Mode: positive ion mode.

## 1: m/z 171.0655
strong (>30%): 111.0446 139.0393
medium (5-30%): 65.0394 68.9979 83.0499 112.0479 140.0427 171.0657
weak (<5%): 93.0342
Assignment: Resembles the [M+H]+ spectrum of 2,6-Dimethoxy-4-methylphenol (COc1cc(C)cc(OC)c1O, m/z 169.0859); the precursor differs by +O -CH2. Ion C8H11O4+, neutral C8H10O4. Treat the relationship as a lead only. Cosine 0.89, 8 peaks. Eluted at 2.8 min.
Peak formulas, by exact mass: 171.0657 = precursor; 139.0393 = C7H7O3+ (loss of CH4O); 111.0446 = C6H7O2+ (loss of C2H4O2); 93.0342 = C6H5O+ (loss of C2H6O3); 83.0499 = C5H7O+ (loss of C3H4O3); 65.0394 = C5H5+ (loss of C3H6O4)

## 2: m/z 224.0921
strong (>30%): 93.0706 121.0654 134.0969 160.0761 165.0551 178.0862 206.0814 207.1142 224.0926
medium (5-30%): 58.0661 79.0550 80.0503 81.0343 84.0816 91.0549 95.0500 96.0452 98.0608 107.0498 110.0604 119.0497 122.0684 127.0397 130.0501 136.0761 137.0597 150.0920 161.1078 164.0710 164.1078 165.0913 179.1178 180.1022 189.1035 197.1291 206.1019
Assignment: The ion is C11H14NO4+. May be an in-source fragment. Estimated probability 1.00. Eluted at 2.8 min.
Peak formulas, by exact mass: 224.0926 = precursor; 206.0814 = C11H12NO3+ (loss of H2O); 180.1022 = C10H14NO2+ (loss of CO2); 165.0913 = C10H13O2+ (loss of CHNO2); 165.0551 = C9H9O3+ (loss of C2H5NO); 164.0710 = C9H10NO2+ (loss of C2H4O2); 160.0761 = C10H10NO+ (loss of CH2O2 + H2O); 150.0920 = C9H12NO+ (loss of C2H2O3); 137.0597 = C8H9O2+ (loss of C3H5NO2); 136.0761 = C8H10NO+ (loss of C3H4O3); 134.0969 = C9H12N+ (loss of C2H2O4); 130.0501 = C5H8NO3+ (loss of C6H6O); 127.0397 = C6H7O3+ (loss of C5H7NO); 121.0654 = C8H9O+ (loss of C3H5NO3); 119.0497 = C8H7O+ (loss of C3H7NO3); 110.0604 = C6H8NO+ (loss of C5H6O3); 107.0498 = C7H7O+ (loss of C4H7NO3); 98.0608 = C5H8NO+ (loss of C6H6O3); 96.0452 = C5H6NO+ (loss of C6H8O3); 95.0500 = C6H7O+ (loss of C5H7NO3); 93.0706 = C7H9+ (loss of C4H5NO4); 91.0549 = C7H7+ (loss of C4H7NO4); 84.0816 = C5H10N+ (loss of C6H4O4); 81.0343 = C5H5O+ (loss of C6H9NO3); 80.0503 = C5H6N+ (loss of C6H8O4); 79.0550 = C6H7+ (loss of C5H7NO4); 58.0661 = C3H8N+ (loss of C8H6O4)

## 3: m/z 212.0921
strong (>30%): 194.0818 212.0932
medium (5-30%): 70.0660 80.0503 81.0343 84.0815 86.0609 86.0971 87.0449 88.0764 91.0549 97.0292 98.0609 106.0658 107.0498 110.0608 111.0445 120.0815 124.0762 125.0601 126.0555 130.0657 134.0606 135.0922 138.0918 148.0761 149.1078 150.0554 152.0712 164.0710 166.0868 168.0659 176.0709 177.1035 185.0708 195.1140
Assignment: The ion is C10H14NO4+. Estimated probability 0.99. Eluted at 2.9 min.
Peak formulas, by exact mass: 212.0932 = precursor; 194.0818 = C10H12NO3+ (loss of H2O); 176.0709 = C10H10NO2+ (loss of 2 H2O); 168.0659 = C8H10NO3+ (loss of C2H4O); 166.0868 = C9H12NO2+ (loss of CH2O2); 164.0710 = C9H10NO2+ (loss of CH4O2); 152.0712 = C8H10NO2+ (loss of C2H4O2); 150.0554 = C8H8NO2+ (loss of C2H6O2); 148.0761 = C9H10NO+ (loss of CH2O2 + H2O); 138.0918 = C8H12NO+ (loss of C2H2O3); 134.0606 = C8H8NO+ (loss of C2H6O3); 130.0657 = C9H8N+ (loss of CH6O4); 126.0555 = C6H8NO2+ (loss of C4H6O2); 125.0601 = C7H9O2+ (loss of C3H5NO2); 124.0762 = C7H10NO+ (loss of C3H4O3); 120.0815 = C8H10N+ (loss of C2H4O4); 111.0445 = C6H7O2+ (loss of C4H7NO2); 110.0608 = C6H8NO+ (loss of C4H6O3); 107.0498 = C7H7O+ (loss of C3H7NO3); 106.0658 = C7H8N+ (loss of C3H6O4); 98.0609 = C5H8NO+ (loss of C5H6O3); 97.0292 = C5H5O2+ (loss of C5H9NO2); 91.0549 = C7H7+ (loss of C3H7NO4); 88.0764 = C4H10NO+ (loss of C6H4O3); 87.0449 = C4H7O2+ (loss of C6H7NO2); 86.0609 = C4H8NO+ (loss of C6H6O3); 84.0815 = C5H10N+ (loss of C5H4O4); 81.0343 = C5H5O+ (loss of C5H9NO3); 80.0503 = C5H6N+ (loss of C5H8O4); 70.0660 = C4H8N+ (loss of C6H6O4)

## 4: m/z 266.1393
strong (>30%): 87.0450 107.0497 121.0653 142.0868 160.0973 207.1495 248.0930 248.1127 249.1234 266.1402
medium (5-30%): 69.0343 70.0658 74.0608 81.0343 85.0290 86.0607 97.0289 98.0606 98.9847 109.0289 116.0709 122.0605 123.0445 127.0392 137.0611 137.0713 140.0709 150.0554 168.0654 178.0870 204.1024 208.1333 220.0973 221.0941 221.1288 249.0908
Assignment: The ion is C14H20NO4+. Estimated probability 0.99. Eluted at 2.9 min.
Peak formulas, by exact mass: 266.1402 = precursor; 220.0973 = C12H14NO3+ (loss of C2H6O); 204.1024 = C12H14NO2+ (loss of C2H6O2); 178.0870 = C10H12NO2+ (loss of C4H8O2); 168.0654 = C8H10NO3+ (loss of C6H10O); 160.0973 = C7H14NO3+ (loss of C7H6O); 150.0554 = C8H8NO2+ (loss of C6H12O2); 142.0868 = C7H12NO2+ (loss of C7H8O2); 140.0709 = C7H10NO2+ (loss of C7H10O2); 137.0611 = C8H9O2+ (loss of C6H11NO2); 127.0392 = C6H7O3+ (loss of C8H13NO); 123.0445 = C7H7O2+ (loss of C7H13NO2); 122.0605 = C7H8NO+ (loss of C7H12O3); 121.0653 = C8H9O+ (loss of C6H11NO3); 116.0709 = C5H10NO2+ (loss of C9H10O2); 109.0289 = C6H5O2+ (loss of C8H15NO2); 107.0497 = C7H7O+ (loss of C7H13NO3); 98.0606 = C5H8NO+ (loss of C9H12O3); 97.0289 = C5H5O2+ (loss of C9H15NO2); 87.0450 = C4H7O2+ (loss of C10H13NO2); 86.0607 = C4H8NO+ (loss of C10H12O3); 85.0290 = C4H5O2+ (loss of C10H15NO2); 81.0343 = C5H5O+ (loss of C9H15NO3); 74.0608 = C3H8NO+ (loss of C11H12O3); 70.0658 = C4H8N+ (loss of C10H12O4); 69.0343 = C4H5O+ (loss of C10H15NO3)

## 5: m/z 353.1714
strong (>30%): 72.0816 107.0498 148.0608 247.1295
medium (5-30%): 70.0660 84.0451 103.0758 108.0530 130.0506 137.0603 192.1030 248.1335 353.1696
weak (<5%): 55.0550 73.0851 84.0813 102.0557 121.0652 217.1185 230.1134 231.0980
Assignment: Ion C17H25N2O6+, likely [M+H]+ of C17H24N2O6; structure open. Estimated probability 0.93. Eluted at 2.9 min.
Peak formulas, by exact mass: 353.1696 = precursor; 247.1295 = C10H19N2O5+ (loss of C7H6O); 217.1185 = C9H17N2O4+ (loss of C8H8O2); 192.1030 = C11H14NO2+ (loss of C6H11NO4); 148.0608 = C5H10NO4+; 137.0603 = C8H9O2+; 130.0506 = C5H8NO3+; 107.0498 = C7H7O+; 103.0758 = C5H11O2+; 102.0557 = C4H8NO2+; 84.0451 = C4H6NO+; 72.0816 = C4H10N+; 70.0660 = C4H8N+

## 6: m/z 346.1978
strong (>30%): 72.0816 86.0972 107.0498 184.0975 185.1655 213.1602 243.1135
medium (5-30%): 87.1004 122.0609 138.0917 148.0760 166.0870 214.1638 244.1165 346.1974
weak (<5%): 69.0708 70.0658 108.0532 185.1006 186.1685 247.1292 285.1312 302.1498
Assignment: Ion C15H28N3O6+, likely [M+H]+ of C15H27N3O6; structure open. Class: Polypeptides. Estimated probability 0.92. Eluted at 2.9 min.
Peak formulas, by exact mass: 346.1974 = precursor; 247.1292 = C10H19N2O5+ (loss of C5H9NO); 243.1135 = C14H15N2O2+ (loss of CH13NO4); 213.1602 = C11H21N2O2+ (loss of C4H7NO4); 185.1655 = C10H21N2O+ (loss of C5H7NO5); 184.0975 = C9H14NO3+ (loss of C6H14N2O3); 166.0870 = C9H12NO2+ (loss of C6H16N2O4); 148.0760 = C9H10NO+ (loss of C6H18N2O5); 138.0917 = C8H12NO+; 122.0609 = C7H8NO+; 107.0498 = C7H7O+; 86.0972 = C5H12N+; 72.0816 = C4H10N+; 70.0658 = C4H8N+

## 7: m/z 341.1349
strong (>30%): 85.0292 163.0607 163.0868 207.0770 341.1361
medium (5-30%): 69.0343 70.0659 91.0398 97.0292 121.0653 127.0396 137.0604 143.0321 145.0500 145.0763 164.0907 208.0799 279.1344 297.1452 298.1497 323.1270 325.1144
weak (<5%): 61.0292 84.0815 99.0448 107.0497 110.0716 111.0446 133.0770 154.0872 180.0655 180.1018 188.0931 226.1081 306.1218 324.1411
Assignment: The ion is C15H21N2O7+. Estimated probability 0.98. Eluted at 2.9 min.
Peak formulas, by exact mass: 341.1361 = precursor; 297.1452 = C14H21N2O5+ (loss of CO2); 226.1081 = C11H16NO4+ (loss of C4H5NO3); 207.0770 = C10H11N2O3+ (loss of C5H10O4); 188.0931 = C8H14NO4+ (loss of C7H7NO3); 163.0868 = C9H11N2O+ (loss of C6H10O6); 163.0607 = C6H11O5+ (loss of C9H10N2O2); 154.0872 = C8H12NO2+ (loss of C7H9NO5); 145.0763 = C9H9N2+ (loss of C6H12O7); 145.0500 = C6H9O4+ (loss of C9H12N2O3); 137.0604 = C8H9O2+; 133.0770 = C8H9N2+; 127.0396 = C6H7O3+; 121.0653 = C8H9O+; 111.0446 = C6H7O2+; 107.0497 = C7H7O+; 99.0448 = C5H7O2+; 97.0292 = C5H5O2+; 91.0398 = C3H7O3+; 85.0292 = C4H5O2+; 84.0815 = C5H10N+; 70.0659 = C4H8N+; 69.0343 = C4H5O+; 61.0292 = C2H5O2+

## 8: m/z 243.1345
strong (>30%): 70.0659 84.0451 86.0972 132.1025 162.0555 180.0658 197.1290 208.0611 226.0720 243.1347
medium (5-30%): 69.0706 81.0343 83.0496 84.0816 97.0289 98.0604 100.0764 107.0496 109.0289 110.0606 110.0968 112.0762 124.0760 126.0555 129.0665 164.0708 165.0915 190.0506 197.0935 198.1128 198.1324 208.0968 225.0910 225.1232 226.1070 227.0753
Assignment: Ion C11H19N2O4+, likely [M+H]+ of C11H18N2O4; structure open. Estimated probability 0.84. Eluted at 3.0 min.
Peak formulas, by exact mass: 243.1347 = precursor; 198.1128 = C10H16NO3+ (loss of CH3NO); 197.1290 = C10H17N2O2+ (loss of CH2O2); 197.0935 = C9H13N2O3+ (loss of C2H6O); 180.0658 = C9H10NO3+ (loss of C2H9NO); 165.0915 = C10H13O2+ (loss of CH6N2O2); 164.0708 = C9H10NO2+ (loss of C2H9NO2); 162.0555 = C9H8NO2+ (loss of C2H11NO2); 132.1025 = C6H14NO2+ (loss of C5H5NO2); 129.0665 = C5H9N2O2+ (loss of C6H10O2); 126.0555 = C6H8NO2+ (loss of C5H11NO2); 124.0760 = C7H10NO+ (loss of C4H9NO3); 112.0762 = C6H10NO+ (loss of C5H9NO3); 110.0968 = C7H12N+ (loss of C4H7NO4); 110.0606 = C6H8NO+ (loss of C5H11NO3); 109.0289 = C6H5O2+ (loss of C5H14N2O2); 107.0496 = C7H7O+ (loss of C4H12N2O3); 100.0764 = C5H10NO+ (loss of C6H9NO3); 98.0604 = C5H8NO+ (loss of C6H11NO3); 97.0289 = C5H5O2+ (loss of C6H14N2O2); 86.0972 = C5H12N+ (loss of C6H7NO4); 84.0816 = C5H10N+ (loss of C6H9NO4); 84.0451 = C4H6NO+ (loss of C7H13NO3); 83.0496 = C5H7O+ (loss of C6H12N2O3); 81.0343 = C5H5O+ (loss of C6H14N2O3); 70.0659 = C4H8N+ (loss of C7H11NO4); 69.0706 = C5H9+ (loss of C6H10N2O4)

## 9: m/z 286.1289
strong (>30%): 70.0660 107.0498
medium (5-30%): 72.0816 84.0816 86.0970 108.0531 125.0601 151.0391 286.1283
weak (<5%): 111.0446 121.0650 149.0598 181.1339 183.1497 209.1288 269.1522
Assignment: Ion C13H20NO6+, likely [M+H]+ of C13H19NO6; structure open. Estimated probability 0.84. Eluted at 3.0 min.
Peak formulas, by exact mass: 286.1283 = precursor; 151.0391 = C8H7O3+ (loss of C5H13NO3); 125.0601 = C7H9O2+ (loss of C6H11NO4); 121.0650 = C8H9O+ (loss of C5H11NO5); 111.0446 = C6H7O2+ (loss of C7H13NO4); 107.0498 = C7H7O+ (loss of C6H13NO5); 86.0970 = C5H12N+; 84.0816 = C5H10N+; 72.0816 = C4H10N+; 70.0660 = C4H8N+
Structure candidates for C13H19NO6 [M+H]+, most likely first: 25% NCc1ccccc1OC1OC(CO)C(O)C(O)C1O; 75% other

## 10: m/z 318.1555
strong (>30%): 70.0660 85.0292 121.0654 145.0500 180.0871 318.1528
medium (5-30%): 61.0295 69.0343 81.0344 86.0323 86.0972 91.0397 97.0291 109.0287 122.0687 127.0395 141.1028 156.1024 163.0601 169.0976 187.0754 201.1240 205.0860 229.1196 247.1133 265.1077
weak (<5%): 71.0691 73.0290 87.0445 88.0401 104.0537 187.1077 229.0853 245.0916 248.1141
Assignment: The ion is C14H24NO7+. Estimated probability 1.00. Eluted at 3.0 min.
Peak formulas, by exact mass: 318.1528 = precursor; 265.1077 = C14H17O5+ (loss of 2 H2O + NH3); 187.0754 = C12H11O2+ (loss of C2H13NO5); 180.0871 = C6H14NO5+ (loss of C8H10O2); 163.0601 = C6H11O5+ (loss of C8H13NO2); 156.1024 = C8H14NO2+ (loss of C6H10O5); 145.0500 = C6H9O4+ (loss of C8H15NO3); 127.0395 = C6H7O3+ (loss of C8H17NO4); 121.0654 = C8H9O+ (loss of C6H15NO6); 109.0287 = C6H5O2+; 97.0291 = C5H5O2+; 91.0397 = C3H7O3+; 87.0445 = C4H7O2+; 85.0292 = C4H5O2+; 81.0344 = C5H5O+; 73.0290 = C3H5O2+; 69.0343 = C4H5O+; 61.0295 = C2H5O2+

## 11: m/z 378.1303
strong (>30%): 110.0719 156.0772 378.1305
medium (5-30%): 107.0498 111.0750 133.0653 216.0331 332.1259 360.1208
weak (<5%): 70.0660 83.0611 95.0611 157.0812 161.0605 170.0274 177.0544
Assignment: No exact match. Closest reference: C4:0 N-Acyl Histidine, CCCC(=O)NC(Cc1c[nH]cn1)C(=O)O ([M+H]+ 226.1186), shifted by +152.0110 (+C7H4O4). Ion C17H20N3O7+, neutral C17H19N3O7. Treat the relationship as a lead only. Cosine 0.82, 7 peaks. Eluted at 3.0 min.
Peak formulas, by exact mass: 378.1305 = precursor; 360.1208 = C17H18N3O6+ (loss of H2O); 332.1259 = C16H18N3O5+ (loss of CH2O2); 156.0772 = C6H10N3O2+; 110.0719 = C5H8N3+; 95.0611 = C5H7N2+; 83.0611 = C4H7N2+

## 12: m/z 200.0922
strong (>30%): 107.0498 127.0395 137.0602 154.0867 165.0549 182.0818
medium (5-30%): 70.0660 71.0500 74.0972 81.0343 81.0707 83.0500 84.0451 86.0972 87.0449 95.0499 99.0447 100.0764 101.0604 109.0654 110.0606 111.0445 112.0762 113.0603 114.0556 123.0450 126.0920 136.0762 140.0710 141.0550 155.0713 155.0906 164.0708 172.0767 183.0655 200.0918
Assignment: Ion C9H14NO4+, likely [M+H]+ of C9H13NO4; structure open. Estimated probability 0.81. Eluted at 3.0 min.
Peak formulas, by exact mass: 200.0918 = precursor; 183.0655 = C9H11O4+ (loss of NH3); 182.0818 = C9H12NO3+ (loss of H2O); 165.0549 = C9H9O3+ (loss of H2O + NH3); 164.0708 = C9H10NO2+ (loss of 2 H2O); 155.0713 = C8H11O3+ (loss of CH3NO); 154.0867 = C8H12NO2+ (loss of CH2O2); 141.0550 = C7H9O3+ (loss of C2H5NO); 140.0710 = C7H10NO2+ (loss of C2H4O2); 137.0602 = C8H9O2+ (loss of CH5NO2); 136.0762 = C8H10NO+ (loss of CH2O2 + H2O); 127.0395 = C6H7O3+ (loss of C3H7NO); 126.0920 = C7H12NO+ (loss of C2H2O3); 123.0450 = C7H7O2+ (loss of C2H7NO2); 114.0556 = C5H8NO2+ (loss of C4H6O2); 113.0603 = C6H9O2+ (loss of C3H5NO2); 112.0762 = C6H10NO+ (loss of C3H4O3); 111.0445 = C6H7O2+ (loss of C3H7NO2); 110.0606 = C6H8NO+ (loss of C3H6O3); 109.0654 = C7H9O+ (loss of C2H5NO3); 107.0498 = C7H7O+ (loss of C2H7NO3); 101.0604 = C5H9O2+ (loss of C4H5NO2); 100.0764 = C5H10NO+ (loss of C4H4O3); 99.0447 = C5H7O2+ (loss of C4H7NO2); 95.0499 = C6H7O+ (loss of C3H7NO3); 87.0449 = C4H7O2+ (loss of C5H7NO2); 86.0972 = C5H12N+ (loss of C4H2O4); 84.0451 = C4H6NO+ (loss of C5H8O3); 83.0500 = C5H7O+ (loss of C4H7NO3); 81.0707 = C6H9+ (loss of C3H5NO4); 81.0343 = C5H5O+ (loss of C4H9NO3); 71.0500 = C4H7O+ (loss of C5H7NO3); 70.0660 = C4H8N+ (loss of C5H6O4)

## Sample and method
Species: Cyrtopodium glutiniferum
Acquired on: Q Exactive Plus
Preparation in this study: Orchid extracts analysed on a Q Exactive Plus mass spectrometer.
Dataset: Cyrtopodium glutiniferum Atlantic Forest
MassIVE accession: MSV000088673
